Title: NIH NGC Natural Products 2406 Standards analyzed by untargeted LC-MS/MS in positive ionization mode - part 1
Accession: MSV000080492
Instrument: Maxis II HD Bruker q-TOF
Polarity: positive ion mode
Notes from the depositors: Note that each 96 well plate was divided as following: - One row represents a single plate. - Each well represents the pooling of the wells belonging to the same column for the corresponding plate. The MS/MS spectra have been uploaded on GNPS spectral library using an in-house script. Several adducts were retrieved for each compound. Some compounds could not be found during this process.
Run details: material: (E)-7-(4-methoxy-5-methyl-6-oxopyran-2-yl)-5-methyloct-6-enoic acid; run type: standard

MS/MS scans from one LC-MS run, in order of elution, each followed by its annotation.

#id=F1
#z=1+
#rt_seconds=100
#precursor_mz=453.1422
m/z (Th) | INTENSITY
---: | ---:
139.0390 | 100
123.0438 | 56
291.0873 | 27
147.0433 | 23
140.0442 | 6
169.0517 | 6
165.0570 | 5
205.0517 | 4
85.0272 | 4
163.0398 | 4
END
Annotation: C21H25O11+; most likely C21H24O11 as [M+H]+. No structure assigned. Confidence 0.97.
Chance of each structure for C21H24O11 [M+H]+: Catechin 7-O-glucopyranoside, OCC1OC(Oc2cc(O)c3c(c2)OC(c2ccc(O)c(O)c2)C(O)C3)C(O)C(O)C1O (50%) | Catechin-5-O-glucoside, OCC1OC(Oc2cc(O)cc3c2CC(O)C(c2ccc(O)c(O)c2)O3)C(O)C(O)C1O (17%) | Catechin 4'-O-glucopyranoside, OCC1OC(Oc2ccc(C3Oc4cc(O)cc(O)c4CC3O)cc2O)C(O)C(O)C1O (7%) | Catechin 3'-glucoside, OCC1OC(Oc2cc(C3Oc4cc(O)cc(O)c4CC3O)ccc2O)C(O)C(O)C1O (5%) | something else (21%)

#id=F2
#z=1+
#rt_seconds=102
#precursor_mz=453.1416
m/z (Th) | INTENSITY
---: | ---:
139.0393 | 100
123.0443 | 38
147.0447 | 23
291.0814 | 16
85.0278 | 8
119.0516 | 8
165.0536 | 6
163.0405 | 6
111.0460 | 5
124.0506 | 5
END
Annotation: C21H25O11+; most likely C21H24O11 as [M+H]+. No structure assigned. Confidence 0.95.
Chance of each structure for C21H24O11 [M+H]+: Catechin 7-O-glucopyranoside, OCC1OC(Oc2cc(O)c3c(c2)OC(c2ccc(O)c(O)c2)C(O)C3)C(O)C(O)C1O (50%) | Catechin-5-O-glucoside, OCC1OC(Oc2cc(O)cc3c2CC(O)C(c2ccc(O)c(O)c2)O3)C(O)C(O)C1O (17%) | Catechin 4'-O-glucopyranoside, OCC1OC(Oc2ccc(C3Oc4cc(O)cc(O)c4CC3O)cc2O)C(O)C(O)C1O (7%) | Catechin 3'-glucoside, OCC1OC(Oc2cc(C3Oc4cc(O)cc(O)c4CC3O)ccc2O)C(O)C(O)C1O (5%) | something else (21%)

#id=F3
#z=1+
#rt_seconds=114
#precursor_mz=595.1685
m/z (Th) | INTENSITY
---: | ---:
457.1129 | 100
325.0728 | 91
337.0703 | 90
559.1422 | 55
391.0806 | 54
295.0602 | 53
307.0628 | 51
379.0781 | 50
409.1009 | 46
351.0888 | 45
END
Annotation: The ion is C27H31O15+. Confidence 1.00.

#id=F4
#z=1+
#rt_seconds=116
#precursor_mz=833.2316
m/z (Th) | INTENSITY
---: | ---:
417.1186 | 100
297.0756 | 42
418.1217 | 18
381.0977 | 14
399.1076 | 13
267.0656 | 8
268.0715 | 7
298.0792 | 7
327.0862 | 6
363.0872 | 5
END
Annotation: The ion is C42H41O18+. Confidence 1.00.

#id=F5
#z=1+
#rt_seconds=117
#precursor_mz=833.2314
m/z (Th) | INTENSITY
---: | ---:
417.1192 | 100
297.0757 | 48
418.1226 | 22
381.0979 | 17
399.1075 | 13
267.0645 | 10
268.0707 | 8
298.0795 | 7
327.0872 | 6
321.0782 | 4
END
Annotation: The ion is C42H41O18+. Confidence 1.00.

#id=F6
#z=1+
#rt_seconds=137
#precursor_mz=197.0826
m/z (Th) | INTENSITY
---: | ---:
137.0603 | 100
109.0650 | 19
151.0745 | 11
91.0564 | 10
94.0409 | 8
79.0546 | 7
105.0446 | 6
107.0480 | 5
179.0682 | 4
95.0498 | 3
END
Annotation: C10H13O4+; most likely C10H12O4 as [M+H]+. No structure assigned. Confidence 0.91.

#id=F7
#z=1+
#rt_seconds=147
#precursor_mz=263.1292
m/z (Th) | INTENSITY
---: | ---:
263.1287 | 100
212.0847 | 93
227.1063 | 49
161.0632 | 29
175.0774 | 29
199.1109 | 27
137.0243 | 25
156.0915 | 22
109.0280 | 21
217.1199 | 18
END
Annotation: C15H19O4+; most likely C15H18O4 as [M+H]+. No structure assigned. Confidence 0.92.
Chance of each structure for C15H18O4 [M+H]+: Cc1coc2c1C(=O)C1C(C)CCC(O)C1(C)C2=O (10%) | something else (90%)

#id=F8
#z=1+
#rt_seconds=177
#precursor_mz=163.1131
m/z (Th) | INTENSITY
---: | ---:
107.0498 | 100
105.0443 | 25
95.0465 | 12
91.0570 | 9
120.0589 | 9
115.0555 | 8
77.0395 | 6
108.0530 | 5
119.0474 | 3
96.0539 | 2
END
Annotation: The ion is C11H15O+. Confidence 1.00.

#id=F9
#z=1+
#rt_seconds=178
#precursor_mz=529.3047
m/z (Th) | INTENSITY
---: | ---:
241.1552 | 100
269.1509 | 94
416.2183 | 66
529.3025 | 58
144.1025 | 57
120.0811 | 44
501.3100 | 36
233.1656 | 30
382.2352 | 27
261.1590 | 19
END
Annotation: C28H41N4O6+; most likely C28H40N4O6 as [M+H]+. No structure assigned. Confidence 0.97.

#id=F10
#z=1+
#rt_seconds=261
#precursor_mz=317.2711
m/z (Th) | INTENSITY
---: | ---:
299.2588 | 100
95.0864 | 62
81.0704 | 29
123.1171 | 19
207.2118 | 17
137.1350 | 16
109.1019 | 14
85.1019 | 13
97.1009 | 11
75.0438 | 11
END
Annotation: Lipid MG 15:0 (C18H36O4, [M+H]+); chains and positions are not fixed. Confidence 0.95.
